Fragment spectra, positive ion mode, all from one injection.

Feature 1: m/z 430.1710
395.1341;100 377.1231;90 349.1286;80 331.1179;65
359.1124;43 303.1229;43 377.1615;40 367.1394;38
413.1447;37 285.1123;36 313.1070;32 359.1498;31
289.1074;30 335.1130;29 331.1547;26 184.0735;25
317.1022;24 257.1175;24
Main product ions: 395.1341 C19H23O9+, 377.1231 C19H21O8+, 349.1286 C18H21O7+, 331.1179 C18H19O6+. Ion formula C19H28NO10+; adduct and structure open. Eluted at 221 s.

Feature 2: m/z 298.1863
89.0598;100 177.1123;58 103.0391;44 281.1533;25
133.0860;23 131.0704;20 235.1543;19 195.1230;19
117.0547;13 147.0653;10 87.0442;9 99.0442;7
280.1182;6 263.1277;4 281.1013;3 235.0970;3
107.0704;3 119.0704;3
Peaks explained: 177.1123 C8H17O4+, 89.0598 C4H9O2+. C12H28NO7+; most likely C12H24O7 as [M+NH4]+. No structure assigned. Eluted at 224 s.

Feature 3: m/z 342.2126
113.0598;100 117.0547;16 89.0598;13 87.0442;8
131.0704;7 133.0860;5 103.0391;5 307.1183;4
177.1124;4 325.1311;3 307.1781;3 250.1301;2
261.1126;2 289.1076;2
Fragment formulas: 117.0547 C5H9O3+, 113.0598 C6H9O2+. C14H32NO8+; most likely C14H28O8 as [M+NH4]+. No structure assigned. Eluted at 218 s.

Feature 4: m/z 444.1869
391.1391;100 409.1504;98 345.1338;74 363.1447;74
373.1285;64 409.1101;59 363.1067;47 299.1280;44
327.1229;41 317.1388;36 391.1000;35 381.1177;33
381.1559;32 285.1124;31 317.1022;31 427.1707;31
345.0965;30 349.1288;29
C20H30NO10+; most likely C20H26O10 as [M+NH4]+. No structure assigned. Eluted at 226 s.

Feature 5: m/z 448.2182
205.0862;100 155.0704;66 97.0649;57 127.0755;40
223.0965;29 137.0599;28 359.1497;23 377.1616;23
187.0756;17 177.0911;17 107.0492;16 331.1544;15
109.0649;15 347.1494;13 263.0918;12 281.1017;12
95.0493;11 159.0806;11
C20H34NO10+; most likely C20H30O10 as [M+NH4]+. No structure assigned. Eluted at 221 s.

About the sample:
Source given for the study: Ocean Environmental Samples
Mass spectrometer: Q Exactive
Method: Q Exactive
Study: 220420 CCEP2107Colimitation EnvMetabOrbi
